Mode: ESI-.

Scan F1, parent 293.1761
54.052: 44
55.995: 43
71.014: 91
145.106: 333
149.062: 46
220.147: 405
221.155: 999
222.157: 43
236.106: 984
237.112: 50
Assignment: Composition C17H25O4-; not identified further. Confidence 1.00. RT = 419 s Energy setting: 30.
Annotated peaks: m/z 236.106 C13H16O4-•; m/z 221.155 C14H21O2- loss of C3H4O2; m/z 220.147 C14H20O2-•; m/z 149.062 C9H9O2-; m/z 71.014 C3H3O2-

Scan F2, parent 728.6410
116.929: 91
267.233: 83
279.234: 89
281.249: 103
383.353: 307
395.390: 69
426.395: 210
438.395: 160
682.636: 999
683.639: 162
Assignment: Composition C43H86NO7-; not identified further. Confidence 1.00. RT = 421 s Energy setting: 30.
Annotated peaks: m/z 682.636 C42H84NO5- loss of CH2O2; m/z 438.395 C27H52NO3-; m/z 426.395 C26H52NO3-; m/z 395.390 C26H51O2-; m/z 383.353 C24H47O3-; m/z 281.249 C18H33O2-; m/z 279.234 C18H31O2-; m/z 267.233 C17H31O2-

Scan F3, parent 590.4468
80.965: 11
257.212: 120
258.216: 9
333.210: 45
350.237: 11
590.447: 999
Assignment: Composition C32H64NO6S-; not identified further. Confidence 0.97. RT = 421 s Energy setting: 30.
Annotated peaks: m/z 590.447 precursor; m/z 350.237 C17H36NO4S-; m/z 333.210 C17H33O4S-; m/z 257.212 C15H29O3-; m/z 80.965 HO3S-

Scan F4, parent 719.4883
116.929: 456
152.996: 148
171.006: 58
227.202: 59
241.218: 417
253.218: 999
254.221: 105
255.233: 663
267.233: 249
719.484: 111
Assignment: Level 3: PG 32:1 | C38H73O10P | [M-H]-. Sum composition; the individual chains are not resolved. RT = 424 s Energy setting: 30.
Annotated peaks: m/z 719.484 precursor; m/z 267.233 C17H31O2-; m/z 255.233 C16H31O2-; m/z 253.218 C16H29O2-; m/z 241.218 C15H29O2-; m/z 227.202 C14H27O2-; m/z 171.006 C3H8O6P-; m/z 152.996 C3H6O5P-

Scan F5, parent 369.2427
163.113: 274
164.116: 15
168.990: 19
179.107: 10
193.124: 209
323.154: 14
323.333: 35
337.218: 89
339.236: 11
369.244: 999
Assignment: C24H33O3-; most likely C24H34O3 as [M-H]-. No structure assigned. Confidence 0.99. RT = 424 s Energy setting: 30.
Annotated peaks: m/z 369.244 precursor; m/z 337.218 C23H29O2- loss of CH4O; m/z 193.124 C12H17O2-; m/z 163.113 C11H15O-

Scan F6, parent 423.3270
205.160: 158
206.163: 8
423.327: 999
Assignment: C29H43O2-; most likely C29H44O2 as [M-H]-. No structure assigned. Confidence 0.99. RT = 428 s Energy setting: 30.
Annotated peaks: m/z 423.327 precursor; m/z 205.160 C14H21O-
Structure candidates for C29H44O2 [M-H]-, most likely first: CC(C)(C)c1cc(Cc2cc(C(C)(C)C)cc(C(C)(C)C)c2O)c(O)c(C(C)(C)C)c1 0.21; Antioxidant 702, CC(C)(C)c1cc(Cc2cc(C(C)(C)C)c(O)c(C(C)(C)C)c2)cc(C(C)(C)C)c1O 0.08; CC(C)(C)CC(C)(C)c1ccc(O)c(Cc2cc(C(C)(C)CC(C)(C)C)ccc2O)c1 0.08; CC(C)(C)c1cc(O)c(Cc2c(O)cc(C(C)(C)C)cc2C(C)(C)C)c(C(C)(C)C)c1 0.04; not listed 0.59

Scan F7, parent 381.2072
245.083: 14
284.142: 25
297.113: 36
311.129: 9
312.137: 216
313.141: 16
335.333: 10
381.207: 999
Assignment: C24H29O4-; most likely C24H30O4 as [M-H]-. No structure assigned. Confidence 0.97. RT = 429 s Energy setting: 30.
Annotated peaks: m/z 381.207 precursor; m/z 312.137 C19H20O4-•; m/z 297.113 C18H17O4- loss of C6H12; m/z 284.142 C18H20O3-•; m/z 245.083 C14H13O4-

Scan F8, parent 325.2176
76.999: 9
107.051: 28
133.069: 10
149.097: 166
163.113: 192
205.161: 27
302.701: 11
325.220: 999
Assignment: C22H29O2-; most likely C22H30O2 as [M-H]-. No structure assigned. Class: Benzene and substituted derivatives. Confidence 1.00. RT = 432 s Energy setting: 30.
Annotated peaks: m/z 325.220 precursor; m/z 205.161 C14H21O-; m/z 163.113 C11H15O-; m/z 149.097 C10H13O-; m/z 107.051 C7H7O-
Structure candidates for C22H30O2 [M-H]-, most likely first: Cc1cc(Cc2cc(C)cc(C(C)(C)C)c2O)c(O)c(C(C)C)c1 0.15; 2,4-ditert-butyl-6-[(2-hydroxy-5-methylphenyl)methyl]phenol, Cc1ccc(O)c(Cc2cc(C(C)(C)C)cc(C(C)(C)C)c2O)c1 0.06; 2,6-ditert-butyl-4-[(2-hydroxy-5-methylphenyl)methyl]phenol, Cc1ccc(O)c(Cc2cc(C(C)(C)C)c(O)c(C(C)(C)C)c2)c1 0.03; not listed 0.76

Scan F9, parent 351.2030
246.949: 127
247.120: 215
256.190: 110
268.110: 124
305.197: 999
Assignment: Composition C16H31O8-; not identified further. Confidence 0.92. RT = 436 s Energy setting: 30.
Annotated peaks: m/z 305.197 C15H29O6- loss of CH2O2; m/z 247.120 C11H19O6-

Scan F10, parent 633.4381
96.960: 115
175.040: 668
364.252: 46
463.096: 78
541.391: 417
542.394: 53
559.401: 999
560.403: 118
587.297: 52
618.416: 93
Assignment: Composition C37H61O8-; not identified further. Confidence 1.00. RT = 438 s Energy setting: 30.
Annotated peaks: m/z 559.401 C34H55O6- loss of C3H6O2; m/z 541.391 C34H53O5- loss of C3H8O3; m/z 175.040 C10H7O3-

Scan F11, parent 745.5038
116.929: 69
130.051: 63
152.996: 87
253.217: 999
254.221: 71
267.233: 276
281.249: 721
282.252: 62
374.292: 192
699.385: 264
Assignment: [M-H]- of PG 34:2, C40H75O10P (rule-based lipid annotation). Sum composition; the individual chains are not resolved. RT = 442 s Energy setting: 30.
Annotated peaks: m/z 281.249 C18H33O2-; m/z 267.233 C17H31O2-; m/z 253.217 C16H29O2-; m/z 152.996 C3H6O5P-

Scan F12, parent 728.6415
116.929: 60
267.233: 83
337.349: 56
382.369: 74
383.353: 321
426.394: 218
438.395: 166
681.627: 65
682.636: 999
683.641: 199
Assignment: Composition C43H86NO7-; not identified further. Confidence 1.00. RT = 443 s Energy setting: 30.
Annotated peaks: m/z 682.636 C42H84NO5- loss of CH2O2; m/z 438.395 C27H52NO3-; m/z 426.394 C26H52NO3-; m/z 383.353 C24H47O3-; m/z 382.369 C24H48NO2-; m/z 337.349 C23H45O-; m/z 267.233 C17H31O2-

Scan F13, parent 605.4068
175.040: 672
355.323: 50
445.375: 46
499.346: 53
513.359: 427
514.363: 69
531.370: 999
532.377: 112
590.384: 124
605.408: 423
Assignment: Composition C35H57O8-; not identified further. Confidence 1.00. RT = 444 s Energy setting: 30.
Annotated peaks: m/z 605.408 precursor; m/z 590.384 C34H54O8-•; m/z 532.377 C32H52O6-•; m/z 531.370 C32H51O6- loss of C3H6O2; m/z 513.359 C32H49O5- loss of C3H8O3; m/z 499.346 C31H47O5-; m/z 355.323 C22H43O3-; m/z 175.040 C10H7O3-

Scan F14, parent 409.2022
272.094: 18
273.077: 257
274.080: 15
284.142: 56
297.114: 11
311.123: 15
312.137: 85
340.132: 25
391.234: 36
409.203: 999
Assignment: C25H29O5-; most likely C25H30O5 as [M-H]-. No structure assigned. Confidence 1.00. RT = 446 s Energy setting: 30.
Annotated peaks: m/z 409.203 precursor; m/z 312.137 C19H20O4-•; m/z 297.114 C18H17O4-; m/z 284.142 C18H20O3-•; m/z 273.077 C15H13O5-
Structure candidates for C25H30O5 [M-H]-, most likely first: CC(C)=CCC1C(C)=CCC2(C)C(=O)c3c(c(C=O)c(O)c(O)c3C(C)C)C(=O)C12 0.15; Heliocide H4, CC(C)=CCC1C(C)=CCC2C(=O)c3c(C=O)c(O)c(O)c(C(C)C)c3C(=O)C21C 0.09; CC(C)=CCCC1=CCC2(C)C(=O)c3c(c(C=O)c(O)c(O)c3C(C)C)C(=O)C2C1 0.09; CC(C)=CCCC1=CCC2C(=O)c3c(C=O)c(O)c(O)c(C(C)C)c3C(=O)C2(C)C1 0.09; not listed 0.58

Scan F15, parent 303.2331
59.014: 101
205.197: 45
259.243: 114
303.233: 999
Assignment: Composition C20H31O2-; not identified further. Class: Fatty Acyls. Possibly formed in the source. Confidence 1.00. RT = 448 s Energy setting: 30.
Annotated peaks: m/z 303.233 precursor; m/z 259.243 C19H31- loss of CO2; m/z 205.197 C15H25- loss of C5H6O2; m/z 59.014 C2H3O2-

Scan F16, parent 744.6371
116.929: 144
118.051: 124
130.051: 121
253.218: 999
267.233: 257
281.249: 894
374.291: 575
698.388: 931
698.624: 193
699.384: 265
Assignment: Composition C43H86NO8-; not identified further. This ion alone may not settle the call. Confidence 0.91. RT = 450 s Energy setting: 30.
Annotated peaks: m/z 374.291 C20H40NO5-; m/z 281.249 C18H33O2-; m/z 267.233 C17H31O2-; m/z 253.218 C16H29O2-; m/z 130.051 C5H8NO3-; m/z 118.051 C4H8NO3-

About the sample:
MS platform: Thermo Orbitrap Exploris 120
Run details: group: thermophile; method: negative ion mode; material: sterilized milk culture; treatment: thermophilic isolate inoculated, 55 C for 48 hours; strain: isolate ER1; chromatography: Reversed phase; ACQUITY UPLC HSS T3 (150 x 2.1mm,1.8um)
Project: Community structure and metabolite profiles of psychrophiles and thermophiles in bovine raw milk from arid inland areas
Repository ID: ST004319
